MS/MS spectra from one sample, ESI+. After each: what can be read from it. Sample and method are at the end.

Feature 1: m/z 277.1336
277.1338 [999] [C18H17N2O+ precursor], 259.1232 [370] [C18H15N2+ (H2O lost)], 260.1266 [37], 171.0918 [33] [C11H11N2+ (C7H6O lost)],
170.0839 [20], 199.0867 [20] [C12H11N2O+ (C6H6 lost)], 172.0999 [15]
Result: Composition C18H17N2O+; not identified further. Retention 5.5 min.

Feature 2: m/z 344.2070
224.1649 [999] [C13H22NO2+ (C4H8O4 lost)], 344.2069 [631] [C17H30NO6+ precursor], 231.1231 [397] [C11H19O5+ (C6H11NO lost)], 156.1022 [357] [C8H14NO2+ (C9H16O4 lost)],
252.1232 [235], 182.1179 [198] [C10H16NO2+ (C7H14O4 lost)], 103.0391 [181] [C4H7O3+], 228.1231 [130] [C11H18NO4+ (C6H12O2 lost)],
254.1391 [120] [C13H20NO4+ (C4H10O2 lost)], 280.1182 [108], 298.1651 [102] [C15H24NO5+ (C2H6O lost)], 210.1127 [94] [C11H16NO3+ (C6H14O3 lost)],
242.0484 [88], 186.1124 [76] [C9H16NO3+ (C8H14O3 lost)], 326.1963 [75] [C17H28NO5+ (H2O lost)], 225.1682 [75],
298.2018 [69] [C16H28NO4+ (CH2O2 lost)], 236.1287 [67]
Result: Composition C17H30NO6+; not identified further. Retention 3.8 min.

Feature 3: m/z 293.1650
293.1650 [999] [C19H21N2O+ precursor], 159.0918 [235] [C10H11N2+ (C9H10O lost)], 266.1025 [117], 276.0869 [34],
216.1022 [16], 117.0699 [14] [C9H9+ (C10H12N2O lost)], 160.0951 [11], 248.1281 [6],
275.0898 [6], 248.0922 [5], 120.0808 [5]
Result: Composition C19H21N2O+; not identified further. Retention 3.9 min.

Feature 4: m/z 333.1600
333.1601 [999] [C21H21N2O2+ precursor], 315.1493 [416] [C21H19N2O+ (H2O lost)], 273.1389 [213] [C19H17N2+ (C2H4O2 lost)], 159.0919 [188] [C10H11N2+ (C11H10O2 lost)],
316.1526 [58], 287.1545 [57] [C20H19N2+ (CH2O2 lost)], 113.0598 [46] [C6H9O2+], 272.1310 [40],
274.1420 [36], 109.0648 [34] [C7H9O+], 269.1578 [32], 123.0805 [25] [C8H11O+],
203.0815 [25] [C11H11N2O2+ (C10H10 lost)], 101.0598 [25] [C5H9O2+], 169.0861 [22], 115.0754 [22] [C6H11O2+],
111.0804 [19] [C7H11O+], 251.1472 [17]
Result: Best formula C21H20N2O2 as [M+H]+; not identified further. Retention 5.7 min.

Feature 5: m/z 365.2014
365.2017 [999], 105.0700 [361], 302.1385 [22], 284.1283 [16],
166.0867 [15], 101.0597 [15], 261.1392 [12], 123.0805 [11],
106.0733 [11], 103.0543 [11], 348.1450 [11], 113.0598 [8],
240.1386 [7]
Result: Unknown. Retention 5.6 min.

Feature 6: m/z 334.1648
242.1543 [999] [C16H20NO+ (C2H4O4 lost)], 270.1492 [664] [C17H20NO2+ (CH2O2 + H2O lost)], 288.1598 [399] [C17H22NO3+ (CH2O2 lost)], 117.0700 [214] [C9H9+],
316.1548 [211] [C18H22NO4+ (H2O lost)], 133.0650 [149] [C9H9O+], 253.1465 [147] [C17H19NO+•], 243.1578 [124],
298.1442 [115] [C18H20NO3+ (2 H2O lost)], 271.1526 [94], 286.1442 [87] [C17H20NO3+ (CH4O2 lost)], 244.1700 [83] [C16H22NO+ (C2H2O4 lost)],
132.0810 [77] [C9H10N+], 334.1657 [65] [C18H24NO5+ precursor], 134.0966 [62] [C9H12N+], 113.0598 [59] [C6H9O2+],
289.1632 [56], 240.1385 [50] [C16H18NO+ (C2H6O4 lost)]
Result: C18H24NO5+; most likely C18H23NO5 as [M+H]+. No structure assigned. Retention 4.9 min.

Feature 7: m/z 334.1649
117.0699 [999] [C9H9+], 134.0965 [355] [C9H12N+], 244.1698 [290] [C16H22NO+ (C2H2O4 lost)], 334.1652 [249] [C18H24NO5+ precursor],
200.0918 [210] [C9H14NO4+ (C9H10O lost)], 152.1071 [197] [C9H14NO+ (C9H10O4 lost)], 140.0343 [181] [C6H6NO3+ (C12H18O2 lost)], 141.0183 [169] [C6H5O4+ (C12H19NO lost)],
155.0704 [160] [C8H11O3+ (C10H13NO2 lost)], 270.1490 [136] [C17H20NO2+ (CH2O2 + H2O lost)], 290.1755 [132] [C17H24NO3+ (CO2 lost)], 154.0863 [121] [C8H12NO2+ (C10H12O3 lost)],
272.1645 [111] [C17H22NO2+ (CH2O3 lost)], 288.1598 [111] [C17H22NO3+ (CH2O2 lost)], 113.0597 [103] [C6H9O2+], 182.0814 [99] [C9H12NO3+ (C9H12O2 lost)],
101.0598 [77] [C5H9O2+], 254.1542 [67] [C17H20NO+ (CH4O4 lost)]
Result: C18H24NO5+; most likely C18H23NO5 as [M+H]+. No structure assigned. Retention 5.5 min.

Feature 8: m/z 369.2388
306.1703 [999] [C17H24NO4+ (C2H9NO lost)], 120.0809 [291] [C8H10N+], 254.1390 [183] [C13H20NO4+ (C6H13NO lost)], 307.1738 [121],
204.1386 [107] [C13H18NO+ (C6H15NO4 lost)], 222.1128 [102] [C12H16NO3+ (C7H17NO2 lost)], 232.1335 [76], 352.1191 [28],
324.1234 [27], 240.1231 [24], 325.1921 [24], 166.0865 [22],
103.0391 [22], 255.1428 [20]
Result: C19H33N2O5+; most likely C19H29NO5 as [M+NH4]+. No structure assigned. Class: Carboxylic acids and derivatives. Retention 4.1 min.

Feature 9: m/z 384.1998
384.1995 [999] [C17H31NNaO7+ precursor], 228.1210 [594] [C9H19NNaO4+ (C8H12O3 lost)], 140.0708 [54] [C7H10NO2+], 229.1245 [38],
254.1389 [28] [C13H20NO4+ (C4H11NaO3 lost)], 339.2274 [26], 112.0760 [22], 224.1647 [13],
162.0914 [12]
Result: C17H31NNaO7+; most likely C17H31NO7 as [M+Na]+. No structure assigned. Class: Carboxylic acids and derivatives. This ion alone may not settle the call. Retention 3.9 min.

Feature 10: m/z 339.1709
339.1708 [999] [C20H23N2O3+ precursor], 205.0974 [382] [C11H13N2O2+ (C9H10O lost)], 321.1602 [179] [C20H21N2O2+ (H2O lost)], 188.0708 [137] [C11H10NO2+ (C9H13NO lost)],
217.0974 [38] [C12H13N2O2+ (C8H10O lost)], 322.1637 [22], 117.0700 [19] [C9H9+], 206.1009 [18],
321.2177 [11], 276.1233 [11], 294.0974 [9], 216.1023 [8],
120.0810 [8]
Result: C20H23N2O3+; most likely C20H22N2O3 as [M+H]+. No structure assigned. Retention 3.9 min.

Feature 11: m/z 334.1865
218.1390 [999] [C10H20NO4+ (C5H8O3 lost)], 334.1855 [171] [C15H28NO7+ precursor], 288.1809 [146] [C14H26NO5+ (CH2O2 lost)], 113.0598 [145] [C6H9O2+],
101.0598 [89] [C5H9O2+], 115.0754 [64] [C6H11O2+], 219.1426 [61], 169.0862 [59] [C9H13O3+ (C6H15NO4 lost)],
111.0806 [58] [C7H11O+], 109.0650 [54] [C7H9O+], 131.0704 [54] [C6H11O3+], 149.0599 [53] [C9H9O2+ (C6H19NO5 lost)],
123.0806 [51] [C8H11O+], 200.1285 [49] [C10H18NO3+ (C5H10O4 lost)], 201.1388 [38], 111.0442 [37],
316.1757 [31], 272.0963 [29]
Result: Best ion formula, uncertain: C15H28NO7+. Retention 4.4 min.

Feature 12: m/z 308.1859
156.1021 [999] [C8H14NO2+ (C9H12O2 lost)], 117.0699 [932] [C9H9+ (C8H17NO4 lost)], 272.1648 [693] [C17H22NO2+ (2 H2O lost)], 290.1753 [614] [C17H24NO3+ (H2O lost)],
152.1071 [165] [C9H14NO+ (C8H12O3 lost)], 273.1682 [73], 291.1787 [59], 111.0805 [55] [C7H11O+ (C10H15NO3 lost)],
157.1055 [44], 118.0733 [40], 308.1859 [37] [C17H26NO4+ precursor], 134.0965 [35],
128.1071 [30]
Result: C17H26NO4+; most likely C17H25NO4 as [M+H]+. No structure assigned. Retention 4.3 min.
Candidates for C17H25NO4 [M+H]+, with the chance of each: CC(C)CC(CC(=O)O)C(=O)NC(CO)Cc1ccccc1 0.29; none of these 0.71

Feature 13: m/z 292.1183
117.0700 [999] [C9H9+ (C6H9NO5 lost)], 158.0450 [406] [C6H8NO4+ (C9H10O lost)], 140.0343 [302] [C6H6NO3+ (C9H12O2 lost)], 292.1182 [245] [C15H18NO5+ precursor],
113.0234 [210] [C5H5O3+ (C10H13NO2 lost)], 134.0965 [187] [C9H12N+ (C6H6O5 lost)], 112.0394 [135] [C5H6NO2+ (C10H12O3 lost)], 246.1127 [112] [C14H16NO3+ (CH2O2 lost)],
202.1228 [84] [C13H16NO+ (C2H2O4 lost)], 228.1022 [79] [C14H14NO2+ (CH2O2 + H2O lost)], 248.1283 [67] [C14H18NO3+ (CO2 lost)], 184.1122 [61] [C13H14N+ (C2H4O5 lost)],
212.1071 [47] [C14H14NO+ (CH4O4 lost)], 105.0700 [45] [C8H9+ (C7H9NO5 lost)], 230.1177 [44] [C14H16NO2+ (CH2O3 lost)], 118.0733 [41],
152.1072 [37], 115.0543 [31]
Result: Composition C15H18NO5+; not identified further. Retention 4.2 min.

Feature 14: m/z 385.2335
367.2231 [999] [C19H31N2O5+ (H2O lost)], 254.1389 [503] [C13H20NO4+ (C6H13NO2 lost)], 226.1440 [197] [C12H20NO3+ (C7H13NO3 lost)], 368.2264 [139],
208.1334 [91] [C12H18NO2+ (C7H15NO4 lost)], 180.1384 [88] [C11H18NO+], 321.2177 [67] [C18H29N2O3+ (CH2O2 + H2O lost)], 229.1550 [67] [C11H21N2O3+ (C8H12O3 lost)],
255.1423 [41], 339.2281 [38]
Result: C19H33N2O6+; most likely C19H32N2O6 as [M+H]+. No structure assigned. Retention 4.6 min.

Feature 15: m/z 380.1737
362.1635 [999] [C16H28NO6S+ (H2O lost)], 104.0529 [682] [C4H10NS+], 242.1212 [430] [C12H20NO2S+ (C4H10O5 lost)], 194.1177 [373] [C11H16NO2+ (C5H14O5S lost)],
240.1233 [351] [C12H18NO4+ (C4H12O3S lost)], 231.1230 [282] [C11H19O5+ (C5H11NO2S lost)], 296.1496 [269] [C15H22NO5+ (CH8O2S lost)], 344.1529 [242] [C16H26NO5S+ (2 H2O lost)],
314.1602 [190] [C15H24NO6+ (CH6OS lost)], 103.0391 [160] [C4H7O3+], 206.0848 [133] [C8H16NO3S+ (C8H14O4 lost)], 189.0582 [110] [C8H13O3S+ (C8H17NO4 lost)],
292.1184 [105], 270.1162 [104] [C13H20NO3S+ (C3H10O4 lost)], 363.1673 [103], 157.0862 [69] [C8H13O3+],
290.1753 [69], 182.1177 [65] [C10H16NO2+ (C6H14O5S lost)]
Result: C16H30NO7S+; most likely C16H29NO7S as [M+H]+. No structure assigned. Retention 3.8 min.

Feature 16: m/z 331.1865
268.1547 [999] [C14H22NO4+ (CH5NO2 lost)], 314.1601 [620] [C15H24NO6+ (NH3 lost)], 132.1021 [317] [C6H14NO2+ (C9H13NO4 lost)], 250.1441 [289] [C14H20NO3+ (CH7NO3 lost)],
184.0970 [233] [C9H14NO3+ (C6H13NO3 lost)], 269.1580 [90], 296.1497 [88] [C15H22NO5+ (H2O + NH3 lost)], 141.0183 [88] [C6H5O4+ (C9H22N2O2 lost)],
240.0869 [81], 155.0704 [74] [C8H11O3+ (C7H16N2O3 lost)], 315.1635 [72], 222.1492 [55] [C13H20NO2+ (C2H7NO4 lost)],
224.1651 [52] [C13H22NO2+ (C2H5NO4 lost)], 140.1072 [39], 200.0922 [38], 313.1337 [36],
212.0920 [33], 270.1702 [31]
Result: Composition C15H27N2O6+; not identified further. Retention 5.7 min.

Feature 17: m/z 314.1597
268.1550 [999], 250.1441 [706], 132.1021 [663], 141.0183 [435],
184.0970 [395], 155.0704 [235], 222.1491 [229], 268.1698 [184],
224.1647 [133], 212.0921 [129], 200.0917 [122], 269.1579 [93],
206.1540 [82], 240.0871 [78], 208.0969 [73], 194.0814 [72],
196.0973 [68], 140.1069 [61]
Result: Unassigned. Retention 5.7 min.

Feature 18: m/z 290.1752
117.0700 [999] [C9H9+ (C8H15NO3 lost)], 156.1022 [929] [C8H14NO2+ (C9H10O lost)], 290.1757 [435] [C17H24NO3+ precursor], 272.1648 [355] [C17H22NO2+ (H2O lost)],
169.0861 [147] [C9H13O3+ (C8H11N lost)], 272.1284 [71], 111.0805 [64] [C7H11O+ (C10H13NO2 lost)], 118.0735 [64],
157.1055 [59], 227.1282 [52], 226.1076 [42], 128.1071 [41] [C7H14NO+ (C10H10O2 lost)],
273.1681 [37], 127.0754 [35], 101.0599 [30], 134.0965 [25],
241.1703 [25], 209.1537 [24]
Result: Composition C17H24NO3+; not identified further. Possibly an in-source product of scan 12. Retention 4.3 min.

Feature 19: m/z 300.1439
254.1389 [999] [C13H20NO4+ (CH2O2 lost)], 236.1283 [606] [C13H18NO3+ (CH2O2 + H2O lost)], 118.0863 [445] [C5H12NO2+ (C9H10O4 lost)], 208.1334 [336] [C12H18NO2+ (C2H4O4 lost)],
141.0183 [295] [C6H5O4+ (C8H17NO2 lost)], 155.0704 [234] [C8H11O3+ (C6H11NO3 lost)], 194.0813 [166] [C10H12NO3+ (C4H10O3 lost)], 210.1489 [102] [C12H20NO2+ (C2H2O4 lost)],
255.1417 [89], 111.0805 [80] [C7H11O+ (C7H11NO5 lost)], 190.1230 [68] [C12H16NO+ (C2H6O5 lost)], 300.1445 [65] [C14H22NO6+ precursor],
254.1176 [62], 237.1318 [49], 192.1385 [48] [C12H18NO+ (C2H4O5 lost)], 137.0600 [34],
164.1434 [29], 194.1177 [28]
Result: C14H22NO6+; most likely C14H21NO6 as [M+H]+. No structure assigned. Class: Carboxylic acids and derivatives. Retention 5.2 min.

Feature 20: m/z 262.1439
133.0649 [999] [C9H9O+ (C6H11NO2 lost)], 262.1440 [972] [C15H20NO3+ precursor], 216.1386 [752] [C14H18NO+ (CH2O2 lost)], 234.1491 [625] [C14H20NO2+ (CO lost)],
132.0809 [194] [C9H10N+ (C6H10O3 lost)], 188.1435 [187] [C13H18N+ (C2H2O3 lost)], 244.1334 [114] [C15H18NO2+ (H2O lost)], 105.0700 [101] [C8H9+ (C7H11NO3 lost)],
198.1278 [87] [C14H16N+ (CH2O2 + H2O lost)], 169.0861 [52] [C9H13O3+ (C6H7N lost)], 217.1419 [52], 235.1526 [48],
117.0700 [46] [C9H9+ (C6H11NO3 lost)], 151.0756 [46] [C9H11O2+ (C6H9NO lost)], 199.1358 [46], 134.0682 [41],
178.0863 [30]
Result: C15H20NO3+; most likely C15H19NO3 as [M+H]+. No structure assigned. Retention 5.3 min.

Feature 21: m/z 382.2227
272.1647 [999] [C17H22NO2+ (C3H10O4 lost)], 156.1021 [831] [C8H14NO2+], 290.1753 [830] [C17H24NO3+ (C3H8O3 lost)], 117.0699 [526] [C9H9+],
364.2121 [201] [C20H30NO5+ (H2O lost)], 273.1682 [105], 231.1229 [97] [C11H19O5+ (C9H13NO lost)], 269.0996 [86],
291.1787 [79], 111.0805 [58] [C7H11O+], 157.0862 [52] [C8H13O3+], 157.1054 [33],
128.1071 [26], 152.1069 [26], 118.0733 [25], 247.1445 [20]
Result: Composition C20H32NO6+; not identified further. Retention 4.3 min.

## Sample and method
Organism: Actinobacteria bacterium OK006
MS platform: Q Exactive
Method: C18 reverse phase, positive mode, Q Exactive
Strain: Actinobacteria bacterium OK006
Material: culture supernatant
Medium: R2A
Extract: methanol-water (1:1)
Project: Populus trees 153 microbial isolates
